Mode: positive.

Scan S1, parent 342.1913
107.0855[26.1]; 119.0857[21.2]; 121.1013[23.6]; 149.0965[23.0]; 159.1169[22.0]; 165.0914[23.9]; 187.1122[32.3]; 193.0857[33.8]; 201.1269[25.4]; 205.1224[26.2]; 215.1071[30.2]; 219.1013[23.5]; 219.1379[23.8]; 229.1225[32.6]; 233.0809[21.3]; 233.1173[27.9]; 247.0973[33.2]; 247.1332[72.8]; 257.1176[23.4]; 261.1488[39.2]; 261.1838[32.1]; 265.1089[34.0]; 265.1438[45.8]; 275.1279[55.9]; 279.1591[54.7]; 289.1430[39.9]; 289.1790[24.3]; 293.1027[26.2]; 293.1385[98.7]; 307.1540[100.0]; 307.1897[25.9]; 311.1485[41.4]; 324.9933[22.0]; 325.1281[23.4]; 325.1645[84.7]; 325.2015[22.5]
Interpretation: Likely formula C17H24O6 ([M+NH4]+, ion C17H28NO6+). Observed at 7.2 min.
Peak assignments: 107.0855 = C8H11+; 119.0857 = C9H11+; 121.1013 = C9H13+; 149.0965 = C10H13O+; 159.1169 = C12H15+; 165.0914 = C10H13O2+; 187.1122 = C13H15O+; 193.0857 = C11H13O3+; 201.1269 = C14H17O+; 205.1224 = C13H17O2+; 215.1071 = C14H15O2+; 219.1379 = C14H19O2+; 229.1225 = C15H17O2+; 233.1173 = C14H17O3+; 247.0973 = C14H15O4+ loss of C3H13NO2; 247.1332 = C15H19O3+ loss of C2H9NO3; 257.1176 = C16H17O3+ loss of CH11NO3; 261.1488 = C16H21O3+ loss of CH7NO3; 265.1438 = C15H21O4+ loss of C2H7NO2; 275.1279 = C16H19O4+ loss of CH9NO2; 279.1591 = C16H23O4+ loss of CH5NO2; 289.1430 = C17H21O4+ loss of 2 H2O + NH3; 293.1385 = C16H21O5+ loss of CH7NO; 307.1540 = C17H23O5+ loss of H2O + NH3; 311.1485 = C16H23O6+ loss of CH5N; 325.1645 = C17H25O6+ loss of NH3

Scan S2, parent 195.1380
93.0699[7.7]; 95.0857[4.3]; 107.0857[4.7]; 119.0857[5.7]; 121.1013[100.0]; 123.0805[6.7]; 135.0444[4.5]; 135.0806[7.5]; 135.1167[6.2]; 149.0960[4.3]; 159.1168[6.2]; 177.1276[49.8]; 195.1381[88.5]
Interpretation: The ion is C12H19O2+. Observed at 7.3 min.
Peak assignments: 93.0699 = C7H9+; 95.0857 = C7H11+; 107.0857 = C8H11+ loss of C4H8O2; 119.0857 = C9H11+ loss of C3H8O2; 121.1013 = C9H13+ loss of C3H6O2; 123.0805 = C8H11O+ loss of C4H8O; 135.0806 = C9H11O+ loss of C3H8O; 135.1167 = C10H15+ loss of C2H4O2; 149.0960 = C10H13O+ loss of C2H6O; 159.1168 = C12H15+ loss of 2 H2O; 177.1276 = C12H17O+ loss of H2O; 195.1381 = C12H19O2+ precursor

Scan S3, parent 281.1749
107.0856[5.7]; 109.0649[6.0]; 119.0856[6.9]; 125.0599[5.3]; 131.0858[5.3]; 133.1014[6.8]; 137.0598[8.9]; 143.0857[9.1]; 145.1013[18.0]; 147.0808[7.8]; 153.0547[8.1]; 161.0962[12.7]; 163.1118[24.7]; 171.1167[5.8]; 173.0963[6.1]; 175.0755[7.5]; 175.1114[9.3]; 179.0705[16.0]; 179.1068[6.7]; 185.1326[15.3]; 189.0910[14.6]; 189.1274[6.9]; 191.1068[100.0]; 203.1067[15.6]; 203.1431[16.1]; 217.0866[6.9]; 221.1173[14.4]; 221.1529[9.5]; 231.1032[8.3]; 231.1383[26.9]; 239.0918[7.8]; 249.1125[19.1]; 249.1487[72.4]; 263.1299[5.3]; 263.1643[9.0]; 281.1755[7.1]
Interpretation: Likely formula C16H24O4 ([M+H]+, ion C16H25O4+). Observed at 7.3 min.
Peak assignments: 107.0856 = C8H11+; 109.0649 = C7H9O+; 119.0856 = C9H11+; 125.0599 = C7H9O2+; 131.0858 = C10H11+; 133.1014 = C10H13+; 137.0598 = C8H9O2+; 143.0857 = C11H11+; 145.1013 = C11H13+; 147.0808 = C10H11O+; 153.0547 = C8H9O3+; 161.0962 = C11H13O+; 163.1118 = C11H15O+; 171.1167 = C13H15+; 175.1114 = C12H15O+; 179.0705 = C10H11O3+; 179.1068 = C11H15O2+; 185.1326 = C14H17+ loss of C2H8O4; 189.1274 = C13H17O+ loss of C3H8O3; 191.1068 = C12H15O2+ loss of C4H10O2; 203.1067 = C13H15O2+ loss of C3H10O2; 203.1431 = C14H19O+ loss of C2H6O3; 221.1173 = C13H17O3+ loss of C3H8O; 221.1529 = C14H21O2+ loss of C2H4O2; 231.1383 = C15H19O2+ loss of CH6O2; 249.1487 = C15H21O3+ loss of CH4O; 263.1643 = C16H23O3+ loss of H2O; 281.1755 = C16H25O4+ precursor

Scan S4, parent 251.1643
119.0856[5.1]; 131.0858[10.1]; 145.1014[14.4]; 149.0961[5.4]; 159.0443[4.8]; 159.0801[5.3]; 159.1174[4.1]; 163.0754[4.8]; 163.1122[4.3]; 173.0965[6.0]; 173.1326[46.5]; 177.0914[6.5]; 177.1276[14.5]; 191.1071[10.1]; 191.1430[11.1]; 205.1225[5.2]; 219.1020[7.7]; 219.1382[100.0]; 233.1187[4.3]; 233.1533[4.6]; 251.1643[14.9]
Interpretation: Likely formula C15H22O3 ([M+H]+, ion C15H23O3+). Observed at 7.3 min.
Peak assignments: 119.0856 = C9H11+; 131.0858 = C10H11+; 145.1014 = C11H13+; 149.0961 = C10H13O+; 159.1174 = C12H15+ loss of C3H8O3; 163.0754 = C10H11O2+ loss of C5H12O; 163.1122 = C11H15O+ loss of C4H8O2; 173.0965 = C12H13O+ loss of C3H10O2; 173.1326 = C13H17+ loss of C2H6O3; 177.0914 = C11H13O2+ loss of C4H10O; 177.1276 = C12H17O+ loss of C3H6O2; 191.1071 = C12H15O2+ loss of C3H8O; 191.1430 = C13H19O+ loss of C2H4O2; 205.1225 = C13H17O2+ loss of C2H6O; 219.1382 = C14H19O2+ loss of CH4O; 233.1533 = C15H21O2+ loss of H2O; 251.1643 = C15H23O3+ precursor

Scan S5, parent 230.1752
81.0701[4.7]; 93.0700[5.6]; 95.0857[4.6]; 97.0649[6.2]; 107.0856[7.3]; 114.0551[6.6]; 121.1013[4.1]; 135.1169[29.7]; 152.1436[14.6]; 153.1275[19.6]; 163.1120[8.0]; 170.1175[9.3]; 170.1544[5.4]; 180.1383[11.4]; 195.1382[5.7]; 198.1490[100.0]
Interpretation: Likely formula C12H23NO3 ([M+H]+, ion C12H24NO3+). Class: Fatty Acyls. Observed at 7.3 min.
Peak assignments: 81.0701 = C6H9+; 93.0700 = C7H9+; 95.0857 = C7H11+; 97.0649 = C6H9O+; 107.0856 = C8H11+; 114.0551 = C5H8NO2+; 121.1013 = C9H13+; 135.1169 = C10H15+ loss of C2H9NO3; 152.1436 = C10H18N+ loss of C2H6O3; 153.1275 = C10H17O+ loss of C2H7NO2; 163.1120 = C11H15O+ loss of CH9NO2; 170.1175 = C9H16NO2+ loss of C3H8O; 170.1544 = C10H20NO+ loss of C2H4O2; 180.1383 = C11H18NO+ loss of CH6O2; 195.1382 = C12H19O2+ loss of H2O + NH3; 198.1490 = C11H20NO2+ loss of CH4O

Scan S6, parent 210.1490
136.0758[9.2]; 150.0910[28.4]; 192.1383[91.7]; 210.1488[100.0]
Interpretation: Likely formula C12H19NO2 ([M+H]+, ion C12H20NO2+). Observed at 7.3 min.
Peak assignments: 136.0758 = C8H10NO+ loss of C4H10O; 150.0910 = C9H12NO+ loss of C3H8O; 192.1383 = C12H18NO+ loss of H2O; 210.1488 = C12H20NO2+ precursor

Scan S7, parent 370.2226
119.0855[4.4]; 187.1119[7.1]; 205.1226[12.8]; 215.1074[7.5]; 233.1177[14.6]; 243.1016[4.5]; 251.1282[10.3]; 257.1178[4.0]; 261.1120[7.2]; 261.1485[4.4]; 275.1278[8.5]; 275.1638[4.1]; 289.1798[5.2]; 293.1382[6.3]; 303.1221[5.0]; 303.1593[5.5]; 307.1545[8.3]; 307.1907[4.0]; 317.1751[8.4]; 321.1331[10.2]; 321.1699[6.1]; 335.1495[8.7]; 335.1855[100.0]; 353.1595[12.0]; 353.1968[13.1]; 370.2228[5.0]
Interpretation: Likely formula C19H28O6 ([M+NH4]+, ion C19H32NO6+). Observed at 7.3 min.
Peak assignments: 119.0855 = C9H11+; 187.1119 = C13H15O+; 205.1226 = C13H17O2+; 251.1282 = C14H19O4+; 257.1178 = C16H17O3+; 261.1485 = C16H21O3+; 275.1278 = C16H19O4+ loss of C3H13NO2; 275.1638 = C17H23O3+ loss of C2H9NO3; 289.1798 = C18H25O3+ loss of CH7NO3; 293.1382 = C16H21O5+ loss of C3H11NO; 303.1593 = C18H23O4+ loss of CH9NO2; 307.1545 = C17H23O5+ loss of C2H9NO; 307.1907 = C18H27O4+ loss of CH5NO2; 317.1751 = C19H25O4+ loss of 2 H2O + NH3; 321.1699 = C18H25O5+ loss of CH7NO; 335.1855 = C19H27O5+ loss of H2O + NH3; 353.1968 = C19H29O6+ loss of NH3; 370.2228 = C19H32NO6+ precursor

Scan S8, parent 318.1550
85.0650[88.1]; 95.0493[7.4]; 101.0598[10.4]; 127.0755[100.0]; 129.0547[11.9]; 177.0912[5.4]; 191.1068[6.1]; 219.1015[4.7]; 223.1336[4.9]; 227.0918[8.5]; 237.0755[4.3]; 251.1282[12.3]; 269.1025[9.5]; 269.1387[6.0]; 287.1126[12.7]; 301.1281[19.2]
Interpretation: Likely formula C14H20O7 ([M+NH4]+, ion C14H24NO7+). Observed at 7.3 min.
Peak assignments: 85.0650 = C5H9O+; 95.0493 = C6H7O+; 101.0598 = C5H9O2+; 127.0755 = C7H11O2+; 129.0547 = C6H9O3+; 177.0912 = C11H13O2+; 191.1068 = C12H15O2+; 219.1015 = C13H15O3+ loss of CH9NO4; 223.1336 = C13H19O3+ loss of CH5NO4; 227.0918 = C11H15O5+ loss of C3H9NO2; 237.0755 = C12H13O5+ loss of C2H11NO2; 269.1025 = C13H17O6+ loss of CH7NO; 287.1126 = C13H19O7+ loss of CH5N; 301.1281 = C14H21O7+ loss of NH3

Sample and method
Source given for the study: Ocean Environmental Samples
Acquired on: Q Exactive
Method: Q Exactive LC-MS
Study: 220420 PlumesBlooms EnvMetabOrbi
